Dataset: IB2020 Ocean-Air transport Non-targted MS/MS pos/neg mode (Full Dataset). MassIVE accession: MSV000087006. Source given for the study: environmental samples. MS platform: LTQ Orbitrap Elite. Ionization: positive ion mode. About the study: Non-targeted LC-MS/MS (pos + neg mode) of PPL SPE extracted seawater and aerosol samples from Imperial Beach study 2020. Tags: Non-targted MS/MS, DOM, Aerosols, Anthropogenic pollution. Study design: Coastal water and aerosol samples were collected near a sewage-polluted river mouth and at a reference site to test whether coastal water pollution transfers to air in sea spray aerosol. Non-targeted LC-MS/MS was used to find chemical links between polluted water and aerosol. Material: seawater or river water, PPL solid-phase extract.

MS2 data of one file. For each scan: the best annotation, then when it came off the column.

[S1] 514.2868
103.038,3% = C4H7O3+
112.075,4% = C6H10NO+
132.101,2% = C6H14NO2+
218.138,22% = C10H20NO4+
219.141,2%
220.154,3% = C10H22NO4+
262.165,4% = C12H24NO5+
278.159,2% = C12H24NO6+
306.190,42% = C14H28NO6+
307.194,5%
320.169,6% = C14H26NO7+
350.216,4% = C16H32NO7+
364.196,35% = C16H30NO8+
365.199,4%
428.247,3% = C18H38NO10+
452.247,5% = C20H38NO10+
496.275,2% = C22H42NO11+
514.284,100% = precursor
Interpretation: Level 4: C22H44NO12+. Retention 2.9 min.

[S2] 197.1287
70.065,3% = C4H8N+
84.080,2% = C5H10N+
130.086,5% = C6H12NO2+
134.096,23% = C9H12N+
151.085,1% = C8H11N2O+
151.122,1% = C9H15N2+
169.133,5% = C9H17N2O+
179.081,1%
179.117,2% = C10H15N2O+
180.102,2% = C10H14NO2+
197.128,100% = precursor
Interpretation: The ion is C10H17N2O2+. Class: Carboxylic acids and derivatives. Retention 2.7 min.

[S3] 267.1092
85.028,4%
86.031,1%
138.066,2% = C6H8N3O+
181.072,17% = C7H9N4O2+
193.072,1% = C8H9N4O2+
207.064,1%
208.068,3%
211.083,1%
221.103,17% = C10H13N4O2+
249.098,5% = C11H13N4O3+
249.124,1%
267.109,100% = precursor
Interpretation: [M+H]+ of C11H14N4O4. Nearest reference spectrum 1-(3-carboxypropyl)-3,7-dimethylxanthine, Cn1cnc2c1c(=O)n(CCCC(=O)O)c(=O)n2C; the fit is partial, so an isomer is as likely. Belongs to Organoheterocyclic compounds / Imidazopyrimidines. Retention 3.2 min.

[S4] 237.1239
84.080,5% = C5H10N+
94.065,4% = C6H8N+
101.059,6% = C5H9O2+
134.096,5% = C9H12N+
148.112,76% = C10H14N+
155.117,5% = C8H15N2O+
158.096,10% = C11H12N+
163.075,5% = C10H11O2+
175.123,100% = C11H15N2+
176.106,7% = C11H14NO+
177.090,7% = C11H13O2+
191.069,4% = C11H11O3+
191.104,5%
219.028,8%
219.077,5%
219.115,15%
219.137,5%
237.127,50%
Interpretation: The ion is C12H17N2O3+. Retention 3.3 min.

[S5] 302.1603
60.080,2% = C3H10N+
85.028,11% = C4H5O2+
102.091,1% = C5H12NO+
113.059,9% = C6H9O2+
123.044,1% = C7H7O2+
141.054,5% = C7H9O3+
144.101,2% = C7H14NO2+
159.065,10% = C7H11O4+
197.080,20% = C10H13O4+
225.075,11% = C11H13O5+
228.196,1%
242.139,1% = C12H20NO4+
243.086,22% = C11H15O6+
302.160,100% = precursor
Interpretation: [M+H]+ of CAR 7:2;O2, C14H23NO6 (rule-based lipid annotation). Retention 2.0 min.

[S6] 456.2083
103.038,6% = C4H7O3+
128.070,5% = C6H10NO2+
176.091,18% = C7H14NO4+
204.086,100% = C8H14NO5+
246.133,8% = C11H20NO5+
248.113,10% = C10H18NO6+
248.148,7% = C11H22NO5+
264.144,12% = C11H22NO6+
292.139,37% = C12H22NO7+
292.173,6% = C13H26NO6+
306.155,6% = C13H24NO7+
380.191,5% = C16H30NO9+
396.222,23%
410.201,77% = C17H32NO10+
456.204,35% = precursor
Interpretation: Best ion formula, uncertain: C18H34NO12+. Retention 2.3 min.

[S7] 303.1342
257.128,100% = C15H17N2O2+
285.123,32% = C16H17N2O3+
303.135,24% = precursor
Interpretation: Likely formula C16H18N2O4 ([M+H]+, ion C16H19N2O4+). Retention 5.1 min.
Possible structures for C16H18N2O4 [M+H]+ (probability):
- C=CC1=C(C)C(=CC2=C(C)C(CCC(=O)O)C(=O)N2)NC1=O: 10%
- CCC1=C(C)C(=O)NC1=CC1=NC(=O)C(CCC(=O)O)=C1C (in silico): 7%
- other: 83%

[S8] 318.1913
60.080,4% = C3H10N+
85.028,11% = C4H5O2+
111.080,3% = C7H11O+
139.075,5% = C8H11O2+
144.102,4% = C7H14NO2+
157.086,26% = C8H13O3+
158.089,2%
175.096,58% = C8H15O4+
176.100,6%
241.107,6% = C12H17O5+
259.117,29% = C12H19O6+
260.121,4%
318.191,100% = precursor
Interpretation: The ion is C15H28NO6+. Class: Fatty Acyls. Retention 3.1 min.

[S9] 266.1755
71.049,1% = C4H7O+
74.060,1% = C3H8NO+
91.054,8% = C7H7+
120.080,1% = C8H10N+
131.070,4% = C6H11O3+
136.112,4% = C9H14N+
156.102,1% = C8H14NO2+
158.117,1% = C8H16NO2+
166.086,2% = C9H12NO2+
174.112,7% = C8H16NO3+
177.055,1%
178.058,1%
194.092,1%
220.096,1%
221.128,1%
238.107,1%
248.088,1%
248.127,4%
248.162,1%
249.123,2%
250.143,1% = C14H20NO3+
266.174,100% = precursor
Interpretation: The ion is C15H24NO3+. Retention 2.4 min.

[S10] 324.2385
248.186,47% = C12H26NO4+
249.189,6%
324.238,100% = precursor
Interpretation: Likely formula C15H33NO6 ([M+H]+, ion C15H34NO6+). Class: Organonitrogen compounds. Retention 2.3 min.
Possible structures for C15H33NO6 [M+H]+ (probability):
- CC(O)COCCN(CCOCC(C)O)CCOCC(C)O: 28%
- Tris(2-(2-methoxyethoxy)ethyl)amine, COCCOCCN(CCOCCOC)CCOCCOC: 19%
- OCCCOCCN(CCOCCCO)CCOCCCO: 11%
- CC(CO)OCCN(CCOC(C)CO)CCOC(C)CO: 9%
- other: 33%

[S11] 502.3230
202.143,2% = C10H20NO3+
246.169,6% = C12H24NO4+
264.180,26% = C12H26NO5+
265.183,2%
290.196,2%
308.206,18% = C14H30NO6+
334.222,2%
335.101,3%
352.232,46% = C16H34NO7+
353.236,4%
396.258,22% = C18H38NO8+
397.262,2%
423.151,5%
440.284,11% = C20H42NO9+
502.321,100% = precursor
Interpretation: Likely formula C22H47NO11 ([M+H]+, ion C22H48NO11+). Class: Benzene and substituted derivatives. Retention 2.8 min.
Possible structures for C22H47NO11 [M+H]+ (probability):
- OCCOCCOCCOCCN(CCOCCOCCO)CCOCCOCCOCCO (in silico): 16%
- OCCOCCOCCOCCOCCNCCOCCOCCOCCOCCOCCO: 4%
- other: 80%

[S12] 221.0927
130.065,4% = C9H8N+
158.060,9% = C10H8NO+
175.086,100% = C10H11N2O+
204.065,5% = C11H10NO3+
221.091,49% = precursor
Interpretation: The ion is C11H13N2O3+. Class: Indoles and derivatives. Retention 1.4 min.

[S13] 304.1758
60.080,3% = C3H10N+
85.028,14% = C4H5O2+
115.075,2% = C6H11O2+
125.059,10% = C7H9O2+
143.070,25% = C7H11O3+
144.101,3% = C7H14NO2+
154.097,4%
156.138,2% = C9H18NO+
159.058,3%
161.080,18% = C7H13O4+
184.097,2% = C9H14NO3+
199.096,3% = C10H15O4+
201.069,1%
213.076,1%
227.091,19% = C11H15O5+
230.175,9% = C12H24NO3+
244.154,2% = C12H22NO4+
245.102,26% = C11H17O6+
245.127,1%
246.105,1%
285.123,1%
286.111,1%
286.201,2%
287.103,1%
304.175,100% = precursor
Interpretation: Lipid: CAR 7:1;O2 (C14H25NO6, [M+H]+). Retention 2.4 min.

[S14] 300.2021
89.059,91% = C4H9O2+
107.070,9% = C4H11O3+
116.070,4%
133.085,100% = C6H13O3+
135.080,6% = C9H11O+
152.107,4% = C9H14NO+
157.075,13%
170.117,15% = C9H16NO2+
177.112,27%
179.070,11%
182.117,38% = C10H16NO2+
183.113,8%
195.123,6% = C8H19O5+
211.042,5%
211.107,5%
229.155,5%
239.149,8%
254.102,6%
254.150,6%
282.024,5%
282.096,4%
282.132,7%
282.171,5%
283.174,51% = C12H27O7+
Interpretation: The ion is C12H30NO7+. Class: Organooxygen compounds. Retention 2.6 min.

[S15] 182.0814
83.085,2% = C6H11+
100.111,4%
122.095,2%
136.075,3% = C8H10NO+
154.048,1%
164.070,13% = C9H10NO2+
164.106,1%
167.084,2%
182.082,100% = precursor
Interpretation: Likely formula C9H11NO3 ([M+H]+, ion C9H12NO3+). Retention 4.8 min.
Possible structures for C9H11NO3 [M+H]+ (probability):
- CC1=C(C=O)C(=O)N2CCCC12O: 13%
- CC12CCC(O1)C1C(=O)NC(=O)C12: 4%
- other: 83%

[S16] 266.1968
132.102,2% = C6H14NO2+
190.143,37% = C9H20NO3+
248.185,2% = C12H26NO4+
266.196,100% = precursor
Interpretation: Best ion formula, uncertain: C12H28NO5+. Retention 1.3 min.

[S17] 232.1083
56.049,4% = C3H6N+
83.060,18% = C4H7N2+
104.049,14% = C7H6N+
159.091,7% = C10H11N2+
187.086,10% = C11H11N2O+
204.113,63% = C11H14N3O+
214.097,91% = C12H12N3O+
215.100,5%
232.108,100% = precursor
Interpretation: [M+H]+, C12H13N3O2, Cc1c(NC=O)c(=O)n(-c2ccccc2)n1C, 4-Formylaminoantipyrine [level 2]. Belongs to Organoheterocyclic compounds / Azoles. Retention 2.9 min.

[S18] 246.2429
85.064,1% = C5H9O+
95.085,1% = C7H11+
109.101,1% = C8H13+
128.143,1% = C8H18N+
130.122,2% = C7H16NO+
183.174,2% = C12H23O+
210.221,4% = C14H28N+
228.232,16% = C14H30NO+
229.235,2%
246.242,100% = precursor
Interpretation: Likely formula C14H31NO2 ([M+H]+, ion C14H32NO2+). Retention 5.0 min.

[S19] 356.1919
87.044,45% = C4H7O2+
89.059,10% = C4H9O2+
99.043,10% = C5H7O2+
103.038,100% = C4H7O3+
103.075,18% = C5H11O2+
117.054,5% = C5H9O3+
119.069,4% = C5H11O3+
131.070,13% = C6H11O3+
133.085,21% = C6H13O3+
147.064,16% = C6H11O4+
148.041,7%
163.096,14% = C7H15O4+
191.091,8% = C8H15O5+
207.123,9% = C9H19O5+
209.100,4% = C8H17O6+
235.116,11% = C10H19O6+
265.127,25% = C11H21O7+
338.162,4%
Interpretation: Likely formula C14H26O9 ([M+NH4]+, ion C14H30NO9+). Retention 2.7 min.
Possible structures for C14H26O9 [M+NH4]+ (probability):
- CCOC(=O)COCCOCCOCCOCCOCC(=O)O: 12%
- COC(=O)CCOCCOCCOCCOCCOCC(=O)O: 6%
- other: 82%
